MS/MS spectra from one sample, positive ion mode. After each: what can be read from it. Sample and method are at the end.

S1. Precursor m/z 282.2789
    57.0704	638 (C4H9+)
    69.0703	919 (C5H9+)
    71.0859	401 (C5H11+)
    81.0701	621 (C6H9+)
    83.0857	1000 (C6H11+)
    85.1013	331 (C6H13+)
    95.0856	939 (C7H11+)
    97.1013	701 (C7H13+)
    109.1013	795 (C8H13+)
    111.1170	340 (C8H15+)
    123.1170	433
    149.1328	316 (C11H17+)
    197.1654	348
    282.2798	771 (precursor)
Assignment: Ion formula C18H36NO+; adduct and structure open. Observed at 368 s.

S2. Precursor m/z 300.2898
    57.0704	64 (C4H9+)
    62.0605	1000 (C2H8NO+)
    63.0638	23
    69.0702	15 (C5H9+)
    71.0859	49 (C5H11+)
    81.0701	27 (C6H9+)
    83.0857	24 (C6H11+)
    85.1013	34 (C6H13+)
    95.0856	37 (C7H11+)
    109.1014	24 (C8H13+)
    282.2793	28 (C18H36NO+ (loss of H2O))
    283.2633	108 (C18H35O2+ (loss of NH3))
    284.2668	26
    300.2898	128 (precursor)
Assignment: [M+H]+, C18H37NO2, CCCCCCCCCCCCCCCC(=O)NCCO, Palmitoylethanolamide [level 2] Shorthand NAE 16:0. Chain, branch and double-bond positions are not determined. (Organic acids and derivatives / Carboximidic acids and derivatives). Observed at 370 s.

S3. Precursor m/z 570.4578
    73.0651	11
    87.0442	41 (C4H7O2+)
    89.0598	1000 (C4H9O2+)
    90.0631	43
    131.0706	14
    133.0862	567 (C6H13O3+)
    134.0895	37
    177.1124	127 (C8H17O4+)
    178.1157	11
    221.1385	17
    283.1752	18
    327.2014	14
    371.2278	110 (C16H35O9+)
    372.2313	22
Assignment: Likely formula C29H60O9 ([M+NH4]+, ion C29H64NO9+). Class: Organooxygen compounds. Observed at 372 s.
Ranked candidates for C29H60O9 [M+NH4]+: 0.26 CCCCCCCCCCCC(C)OCCOCCOCCOCCOCCOCCOCCOCCO | 0.14 CCCCCCCCCCCCCOCCOCCOCCOCCOCCOCCOCCOCCO | 0.04 CCCCCCCCCCC(CC)OCCOCCOCCOCCOCCOCCOCCOCCO (in silico) | 0.03 CCCCCCC(CCCCCC)OCCOCCOCCOCCOCCOCCOCCOCCO (in silico) | 0.53 other

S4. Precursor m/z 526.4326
    57.0704	11
    73.0651	10
    87.0442	27
    89.0598	1000
    90.0631	43
    133.0862	635
    134.0895	43
    177.1124	114
    178.1158	11
    221.1385	19
    239.1490	25
    283.1752	21
    327.2015	227 (C14H31O8+)
    328.2049	43
Assignment: Likely formula C27H56O8 ([M+NH4]+, ion C27H60NO8+). Class: Organooxygen compounds. Observed at 374 s.
Ranked candidates for C27H56O8 [M+NH4]+: 0.19 CCCCCCCCCCCCCOCCOCCOCCOCCOCCOCCOCCO | 0.10 CCCCCCCCCCCC(C)OCCOCCOCCOCCOCCOCCOCCO (in silico) | 0.71 other

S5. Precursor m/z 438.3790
    57.0704	92 (C4H9+)
    71.0859	85 (C5H11+)
    85.1013	56 (C6H13+)
    89.0598	1000
    90.0631	44
    133.0862	646
    134.0895	41
    151.0966	55 (C6H15O4+)
    177.1124	85
    195.1232	36
    239.1491	598 (C10H23O6+)
    240.1524	74
    329.1047	39
    421.3526	36
Assignment: Likely formula C23H48O6 ([M+NH4]+, ion C23H52NO6+). Class: Organooxygen compounds. Observed at 383 s.
Ranked candidates for C23H48O6 [M+NH4]+: 0.13 2-[2-[2-[2-(2-tridecoxyethoxy)ethoxy]ethoxy]ethoxy]ethanol, CCCCCCCCCCCCCOCCOCCOCCOCCOCCO | 0.08 CCCCCCCCCCCC(C)OCCOCCOCCOCCOCCO (in silico) | 0.03 CCCCCCCC(CCCCC)OCCOCCOCCOCCOCCO | 0.76 other

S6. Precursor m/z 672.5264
    73.0651	14
    87.0442	75 (C4H7O2+)
    89.0598	1000 (C4H9O2+)
    90.0631	43
    107.0704	10
    131.0706	25
    133.0862	555 (C6H13O3+)
    134.0895	34
    175.0967	11
    177.1124	126 (C8H17O4+)
    178.1158	10
    221.1385	20
    459.2802	31
Assignment: Likely formula C34H70O11 ([M+NH4]+, ion C34H74NO11+). Class: Organooxygen compounds. Observed at 390 s.
Ranked candidates for C34H70O11 [M+NH4]+: 0.28 CCCCCCCCCCCCCCOCCOCCOCCOCCOCCOCCOCCOCCOCCOCCO | 0.05 CCCCCCCCCCCCC(C)OCCOCCOCCOCCOCCOCCOCCOCCOCCOCCO (in silico) | 0.67 other

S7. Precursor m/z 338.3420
    57.0704	603 (C4H9+)
    69.0703	842 (C5H9+)
    71.0859	384 (C5H11+)
    81.0701	566 (C6H9+)
    83.0857	860 (C6H11+)
    95.0856	583 (C7H11+)
    97.1013	719 (C7H13+)
    109.1014	400 (C8H13+)
    111.1170	354 (C8H15+)
    121.1014	336
    135.1172	427 (C10H15+)
    303.3048	317 (C22H39+ (loss of H2O + NH3))
    321.3154	368 (C22H41O+ (loss of NH3))
    338.3420	1000 (precursor)
Assignment: [M+H]+ of FA 22:1 amide, C22H43NO; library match, given at the level the spectrum supports. Belongs to fatty acid amide. Observed at 391 s.

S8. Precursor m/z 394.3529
    57.0704	64 (C4H9+)
    71.0859	55 (C5H11+)
    89.0598	919
    90.0632	55
    95.0856	48 (C7H11+)
    107.0703	63 (C4H11O3+)
    109.1015	46 (C8H13+)
    133.0862	425
    134.0896	42
    149.0235	70
    151.0967	103 (C6H15O4+)
    177.1124	70
    195.1232	1000 (C8H19O5+)
    196.1265	94
Assignment: Likely formula C21H44O5 ([M+NH4]+, ion C21H48NO5+). Class: Organooxygen compounds. Observed at 401 s.
Ranked candidates for C21H44O5 [M+NH4]+: 0.13 2-[2-[2-(2-tridecoxyethoxy)ethoxy]ethoxy]ethanol, CCCCCCCCCCCCCOCCOCCOCCOCCO | 0.06 2-[2-[2-(2-tridecan-7-yloxyethoxy)ethoxy]ethoxy]ethanol, CCCCCCC(CCCCCC)OCCOCCOCCOCCO | 0.04 CCCCCCCCCCCC(C)OCCOCCOCCOCCO (in silico) | 0.77 other

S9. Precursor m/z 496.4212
    57.0704	39
    71.0858	38
    73.0651	21
    87.0442	26
    89.0598	1000
    90.0632	34
    117.0913	25
    133.0862	563
    134.0897	31
    177.1124	142
    195.1232	35
    239.1490	28
    283.1752	398 (C12H27O7+)
    284.1786	63
Assignment: Likely formula C26H54O7 ([M+NH4]+, ion C26H58NO7+). Class: Organooxygen compounds. Observed at 407 s.
Ranked candidates for C26H54O7 [M+NH4]+: 0.30 3,6,9,12,15,18-Hexaoxadotriacontan-1-ol, CCCCCCCCCCCCCCOCCOCCOCCOCCOCCOCCO | 0.07 CCCCCCCCCCCCC(C)OCCOCCOCCOCCOCCOCCO (in silico) | 0.63 other

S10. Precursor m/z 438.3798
    57.0703	116 (C4H9+)
    69.0702	77 (C5H9+)
    71.0858	85 (C5H11+)
    83.0857	72 (C6H11+)
    89.0598	1000
    90.9767	75
    95.0856	124 (C7H11+)
    109.1014	238 (C8H13+)
    123.1171	118
    133.0862	676
    149.0235	72
    177.1124	80
    239.1490	760 (C10H23O6+)
    240.1521	89
Assignment: Likely formula C23H48O6 ([M+NH4]+, ion C23H52NO6+). Class: Organooxygen compounds. Observed at 410 s.
Ranked candidates for C23H48O6 [M+NH4]+: 0.30 2-[2-[2-[2-(2-tridecoxyethoxy)ethoxy]ethoxy]ethoxy]ethanol, CCCCCCCCCCCCCOCCOCCOCCOCCOCCO | 0.70 other

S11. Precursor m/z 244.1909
    55.0547	209 (C4H7+)
    69.0702	316 (C5H9+)
    81.0701	641 (C6H9+)
    83.0857	615 (C6H11+)
    93.0700	174 (C7H9+)
    95.0856	356 (C7H11+)
    97.1013	616 (C7H13+)
    107.0856	363 (C8H11+)
    121.1014	325
    162.9070	248
    163.1482	1000 (C12H19+ (loss of CH7NO3))
    181.1589	749 (C12H21O+ (loss of CH5NO2))
    226.1805	253 (C13H24NO2+ (loss of H2O))
    244.1909	198 (precursor)
Assignment: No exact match. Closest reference: Brassylic acid, O=C(O)CCCCCCCCCCCC(=O)O ([M+H]+ 245.1747), shifted by -0.9840 (+HN -O). (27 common, 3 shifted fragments) Likely C13H25NO3, observed as [M+H]+. Suggests O replaced by NH (such as acid to amide). The link is tentative. Observed at 418 s.

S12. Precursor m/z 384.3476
    57.0704	294 (C4H9+)
    69.0703	386 (C5H9+)
    71.0859	226 (C5H11+)
    81.0701	280 (C6H9+)
    83.0857	415 (C6H11+)
    95.0856	291 (C7H11+)
    97.1013	418 (C7H13+)
    109.1014	180 (C8H13+)
    111.1170	187 (C8H15+)
    135.1171	226 (C10H15+)
    303.3049	233 (C22H39+ (loss of CH7NO3))
    321.3154	299 (C22H41O+ (loss of CH5NO2))
    338.3419	1000 (C22H44NO+ (loss of CH2O2))
    339.3454	280
Assignment: Likely formula C23H45NO3 ([M+H]+, ion C23H46NO3+). Observed at 419 s.

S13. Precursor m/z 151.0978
    69.0451	96 (C3H5N2+ (loss of C4H6N2))
    70.0655	93 (C4H8N+ (loss of C3H3N3))
    83.0605	128 (C4H7N2+ (loss of C3H4N2))
    88.0044	107
    89.0598	237
    109.0762	189 (C6H9N2+ (loss of CH2N2))
    110.0715	571 (C5H8N3+ (loss of C2H3N))
    111.0793	788
    111.0918	117 (C6H11N2+ (loss of CN2))
    112.0871	187 (C5H10N3+ (loss of C2HN))
    122.0715	151 (C6H8N3+ (loss of CH3N))
    124.0872	175 (C6H10N3+ (loss of HCN))
    134.0714	151 (C7H8N3+ (loss of NH3))
    151.0981	1000 (precursor)
Assignment: Ion formula C7H11N4+; adduct and structure open. Observed at 425 s.

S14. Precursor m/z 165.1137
    59.0610	37
    83.0606	82 (C4H7N2+ (loss of C4H6N2))
    84.9600	33
    107.0493	87
    107.0604	53 (C6H7N2+ (loss of C2H6N2))
    109.0764	34
    111.0920	34
    122.0715	84 (C6H8N3+ (loss of C2H5N))
    124.0872	1000 (C6H10N3+ (loss of C2H3N))
    125.0713	88
    125.0825	289 (C5H9N4+ (loss of C3H4))
    142.9677	32
    148.0873	84 (C8H10N3+ (loss of NH3))
    165.1136	176 (precursor)
Assignment: Ion formula C8H13N4+; adduct and structure open. Observed at 426 s.

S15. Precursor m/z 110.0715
    56.0500	18 (C3H6N+ (loss of C2H2N2))
    58.0530	40
    68.0498	96 (C4H6N+ (loss of CH2N2))
    69.0451	243 (C3H5N2+ (loss of C2H3N))
    70.0528	26
    70.0655	198 (C4H8N+ (loss of CN2))
    82.0654	18
    83.0605	51 (C4H7N2+ (loss of HCN))
    87.0042	65
    88.0044	116
    93.0448	47 (C5H5N2+ (loss of NH3))
    94.0652	26
    97.0097	73
    110.0715	1000 (precursor)
Assignment: Ion formula C5H8N3+; adduct and structure open. Observed at 432 s.

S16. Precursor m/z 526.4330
    57.0704	63 (C4H9+)
    71.0860	58 (C5H11+)
    89.0598	1000
    109.1014	94 (C8H13+)
    110.8841	67
    133.0862	474
    139.9238	66
    261.1487	61
    283.2641	219 (C18H35O2+)
    327.2018	220 (C14H31O8+)
    372.7428	64
    437.8575	61
    470.7622	63
    524.7494	63
Assignment: Likely formula C27H56O8 ([M+NH4]+, ion C27H60NO8+). Class: Organooxygen compounds. Observed at 443 s.
Ranked candidates for C27H56O8 [M+NH4]+: 0.30 CCCCCCCCCCCCCOCCOCCOCCOCCOCCOCCOCCO | 0.07 CC(C)CCCCCCCCCCOCCOCCOCCOCCOCCOCCOCCO | 0.04 CCCCCCCCCCCC(C)OCCOCCOCCOCCOCCOCCOCCO (in silico) | 0.59 other

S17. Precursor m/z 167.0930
    59.0609	56 (C2H7N2+)
    81.0449	28
    85.0762	36
    109.0762	114 (C6H9N2+ (loss of CH2N2O))
    111.0919	51 (C6H11N2+ (loss of CN2O))
    112.0872	28
    122.0715	60 (C6H8N3+ (loss of CH3NO))
    124.0872	223 (C6H10N3+ (loss of HNCO))
    125.0825	1000 (C5H9N4+ (loss of C2H2O))
    126.0858	89
    126.1027	41
    149.0824	44 (C7H9N4+ (loss of H2O))
    150.1028	104
    167.0931	125 (precursor)
Assignment: Ion formula C7H11N4O+; adduct and structure open. Class: Organonitrogen compounds. Observed at 444 s.

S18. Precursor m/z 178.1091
    59.0609	40 (C2H7N2+)
    68.0499	45 (C4H6N+)
    95.0605	274 (C5H7N2+ (loss of C3H5N3))
    96.0557	81 (C4H6N3+ (loss of C4H6N2))
    97.0761	50 (C5H9N2+ (loss of C3H3N3))
    110.0715	135 (C5H8N3+ (loss of C3H4N2))
    111.0919	39
    120.0560	84 (C6H6N3+ (loss of C2H6N2))
    122.0715	89 (C6H8N3+ (loss of C2H4N2))
    136.0874	174 (C7H10N3+ (loss of CH2N2))
    137.0826	1000 (C6H9N4+ (loss of C2H3N))
    138.1029	61 (C7H12N3+ (loss of CN2))
    161.0824	218 (C8H9N4+ (loss of NH3))
    178.1091	202 (precursor)
Assignment: Ion formula C8H12N5+; adduct and structure open. Observed at 451 s.

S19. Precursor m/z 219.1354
    95.0605	149 (C5H7N2+)
    110.0716	302 (C5H8N3+)
    111.0920	136 (C6H11N2+)
    112.0872	251 (C5H10N3+)
    136.0874	227 (C7H10N3+ (loss of C3H5N3))
    137.0827	630 (C6H9N4+ (loss of C4H6N2))
    137.9232	142
    138.1030	176 (C7H12N3+ (loss of C3H3N3))
    161.0825	235 (C8H9N4+ (loss of C2H6N2))
    177.1137	259
    178.1091	1000 (C8H12N5+ (loss of C2H3N))
    179.0932	508
    202.1093	186 (C10H12N5+ (loss of NH3))
    219.1355	478 (precursor)
Assignment: Ion formula C10H15N6+; adduct and structure open. Observed at 451 s.

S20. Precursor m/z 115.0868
    56.0500	397 (C3H6N+ (loss of C2H5NO))
    58.0656	109 (C3H8N+ (loss of C2H3NO))
    59.0609	136 (C2H7N2+ (loss of C3H4O))
    70.0655	331 (C4H8N+ (loss of CH3NO))
    71.0607	145 (C3H7N2+ (loss of C2H4O))
    72.0811	787 (C4H10N+ (loss of HNCO))
    73.0764	1000 (C3H9N2+ (loss of C2H2O))
    74.0604	139 (C3H8NO+ (loss of C2H3N))
    74.0967	101
    75.0556	97 (C2H7N2O+ (loss of C3H4))
    97.0762	451 (C5H9N2+ (loss of H2O))
    98.0601	131 (C5H8NO+ (loss of NH3))
    98.0965	124
    115.0868	221 (precursor)
Assignment: Likely formula C5H10N2O ([M+H]+, ion C5H11N2O+). Observed at 452 s.

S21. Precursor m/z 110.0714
    56.0500	21 (C3H6N+ (loss of C2H2N2))
    58.0531	75
    68.0499	92 (C4H6N+ (loss of CH2N2))
    69.0451	299 (C3H5N2+ (loss of C2H3N))
    70.0529	50
    70.0655	131 (C4H8N+ (loss of CN2))
    81.0449	52 (C4H5N2+ (loss of CH3N))
    82.0527	22
    83.0605	86 (C4H7N2+ (loss of HCN))
    88.0043	59
    93.0448	52 (C5H5N2+ (loss of NH3))
    94.0652	30
    97.0097	24
    110.0714	1000 (precursor)
Assignment: Ion formula C5H8N3+; adduct and structure open. Observed at 455 s.

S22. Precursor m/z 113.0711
    56.0500	249 (C3H6N+ (loss of C2H3NO))
    58.0656	156 (C3H8N+ (loss of C2HNO))
    59.0609	164 (C2H7N2+ (loss of C3H2O))
    68.0498	213 (C4H6N+ (loss of CH3NO))
    69.0451	376 (C3H5N2+ (loss of C2H4O))
    70.0655	915 (C4H8N+ (loss of HNCO))
    71.0607	969 (C3H7N2+ (loss of C2H2O))
    72.0811	220
    83.0606	327 (C4H7N2+ (loss of CH2O))
    85.0762	288 (C4H9N2+ (loss of CO))
    95.0604	427 (C5H7N2+ (loss of H2O))
    96.0808	488
    97.0761	650
    113.0711	1000 (precursor)
Assignment: Ion formula C5H9N2O+; adduct and structure open. Observed at 455 s.

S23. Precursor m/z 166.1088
    59.0609	23
    67.0294	32
    83.0605	30
    107.0605	24
    109.0762	35
    111.0918	20
    122.0714	41 (C6H8N3+ (loss of CH4N2))
    124.0872	252 (C6H10N3+ (loss of CH2N2))
    125.0824	1000 (C5H9N4+ (loss of C2H3N))
    126.0857	41
    148.0872	29
    149.0824	74 (C7H9N4+ (loss of NH3))
    150.1028	51
    166.1091	134 (precursor)
Assignment: Ion formula C7H12N5+; adduct and structure open. Observed at 457 s.

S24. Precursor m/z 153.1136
    68.0498	70 (C4H6N+ (loss of C3H7N3))
    70.0654	205 (C4H8N+ (loss of C3H5N3))
    71.0607	127 (C3H7N2+ (loss of C4H6N2))
    83.0605	73 (C4H7N2+ (loss of C3H6N2))
    85.0761	131 (C4H9N2+ (loss of C3H4N2))
    95.0604	232 (C5H7N2+ (loss of C2H6N2))
    97.0761	75 (C5H9N2+ (loss of C2H4N2))
    109.0762	105 (C6H9N2+ (loss of CH4N2))
    110.0714	330 (C5H8N3+ (loss of C2H5N))
    111.0792	265
    111.0918	388 (C6H11N2+ (loss of CH2N2))
    112.0870	1000 (C5H10N3+ (loss of C2H3N))
    136.0872	332 (C7H10N3+ (loss of NH3))
    153.1136	525 (precursor)
Assignment: Ion formula C7H13N4+; adduct and structure open. Observed at 458 s.

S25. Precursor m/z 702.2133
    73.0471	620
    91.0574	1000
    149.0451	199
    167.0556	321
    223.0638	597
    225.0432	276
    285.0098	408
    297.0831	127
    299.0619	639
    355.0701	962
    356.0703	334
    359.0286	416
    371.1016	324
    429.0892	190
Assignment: Unknown. Observed at 458 s.

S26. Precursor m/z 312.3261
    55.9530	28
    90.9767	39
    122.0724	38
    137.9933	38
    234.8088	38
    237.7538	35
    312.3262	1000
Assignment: No confident match or formula. Observed at 459 s.

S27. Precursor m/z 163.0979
    54.0344	494 (C3H4N+)
    81.0449	505 (C4H5N2+ (loss of C4H6N2))
    82.0527	544
    95.0605	95 (C5H7N2+ (loss of C3H4N2))
    97.0761	100 (C5H9N2+ (loss of C3H2N2))
    121.0636	111 (C6H7N3+•)
    122.0715	1000 (C6H8N3+ (loss of C2H3N))
    123.0667	137 (C5H7N4+ (loss of C3H4))
    123.0792	522 (C6H9N3+•)
    124.0873	103 (C6H10N3+ (loss of C2HN))
    136.0873	233 (C7H10N3+ (loss of HCN))
    140.0822	214
    148.0871	84
    163.0979	772 (precursor)
Assignment: Ion formula C8H11N4+; adduct and structure open. Observed at 463 s.

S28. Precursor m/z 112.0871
    54.0344	42 (C3H4N+ (loss of C2H6N2))
    56.0500	56 (C3H6N+ (loss of C2H4N2))
    68.0498	88 (C4H6N+ (loss of CH4N2))
    69.0451	55 (C3H5N2+ (loss of C2H5N))
    70.0655	221 (C4H8N+ (loss of CH2N2))
    71.0607	359 (C3H7N2+ (loss of C2H3N))
    83.0606	85 (C4H7N2+ (loss of CH3N))
    85.0762	71 (C4H9N2+ (loss of HCN))
    88.0043	48
    89.0020	92
    95.0605	117 (C5H7N2+ (loss of NH3))
    96.0809	112
    110.0715	51
    112.0871	1000 (precursor)
Assignment: Ion formula C5H10N3+; adduct and structure open. Observed at 465 s.

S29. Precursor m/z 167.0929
    59.0608	27
    67.0294	32
    83.0605	16
    109.0762	39
    111.0918	21
    122.0715	33
    124.0872	110 (C6H10N3+ (loss of HNCO))
    125.0825	1000 (C5H9N4+ (loss of C2H2O))
    126.0794	20
    126.0857	91
    126.1027	18
    149.0824	63 (C7H9N4+ (loss of H2O))
    150.1028	49
    167.0930	77 (precursor)
Assignment: Likely formula C7H10N4O ([M+H]+, ion C7H11N4O+). Class: Organonitrogen compounds. Observed at 468 s.
Ranked candidates for C7H10N4O [M+H]+: 0.06 CC(=O)Nc1nc(C)nc(C)n1 (in silico) | 0.05 CC(=O)Nc1nnc(C)c(C)n1 (in silico) | 0.04 N-[6-(methylamino)pyrimidin-4-yl]acetamide, CNc1cc(NC(C)=O)ncn1 | 0.85 other

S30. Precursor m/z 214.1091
    81.0449	111 (C4H5N2+)
    91.0293	171 (C5H3N2+)
    122.0715	134 (C6H8N3+ (loss of C5H4N2))
    132.0560	603 (C7H6N3+ (loss of C4H6N2))
    133.0637	184 (C7H7N3+•)
    134.0716	127 (C7H8N3+ (loss of C4H4N2))
    146.0712	108 (C8H8N3+ (loss of C3H4N2))
    173.0825	1000 (C9H9N4+ (loss of C2H3N))
    174.0787	215 (C8H8N5+ (loss of C3H4))
    174.0905	785 (C9H10N4+•)
    175.0986	257 (C9H11N4+ (loss of C2HN))
    192.0196	346
    200.0935	109 (C10H10N5+ (loss of CH2))
    214.1090	430 (precursor)
Assignment: Ion formula C11H12N5+; adduct and structure open. Observed at 472 s.

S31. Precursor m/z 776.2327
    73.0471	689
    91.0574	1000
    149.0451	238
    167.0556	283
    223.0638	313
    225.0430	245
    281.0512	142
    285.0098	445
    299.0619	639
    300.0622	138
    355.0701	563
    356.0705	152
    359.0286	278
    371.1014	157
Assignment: Unknown. Observed at 473 s.

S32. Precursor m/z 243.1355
    90.9766	86
    95.0605	83 (C5H7N2+)
    107.9670	169
    120.0558	136 (C6H6N3+)
    122.0714	77 (C6H8N3+)
    136.0874	86 (C7H10N3+)
    161.0823	836 (C8H9N4+ (loss of C4H6N2))
    162.0858	92
    163.0979	92 (C8H11N4+ (loss of C4H4N2))
    179.0931	213
    202.1092	1000 (C10H12N5+ (loss of C2H3N))
    203.1131	109
    220.1194	570
    243.1347	250 (precursor)
Assignment: Ion formula C12H15N6+; adduct and structure open. Another ion of the same compound would help confirm this. Observed at 475 s.

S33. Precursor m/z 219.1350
    110.0713	237 (C5H8N3+)
    112.0873	159 (C5H10N3+)
    122.0718	144 (C6H8N3+ (loss of C4H7N3))
    124.0874	113 (C6H10N3+ (loss of C4H5N3))
    136.0873	225 (C7H10N3+ (loss of C3H5N3))
    137.0826	569 (C6H9N4+ (loss of C4H6N2))
    151.0982	153 (C7H11N4+ (loss of C3H4N2))
    161.0823	421 (C8H9N4+ (loss of C2H6N2))
    175.0980	98 (C9H11N4+ (loss of CH4N2))
    177.1136	221
    178.1090	1000 (C8H12N5+ (loss of C2H3N))
    179.0931	290
    202.1091	246 (C10H12N5+ (loss of NH3))
    219.1352	421 (precursor)
Assignment: Ion formula C10H15N6+; adduct and structure open. Observed at 477 s.

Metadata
MS platform: Q Exactive
Study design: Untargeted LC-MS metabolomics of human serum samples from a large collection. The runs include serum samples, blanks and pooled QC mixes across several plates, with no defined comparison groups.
Run type: blank
Data set: U19 T1000 Serum Untargeted Metabolomics
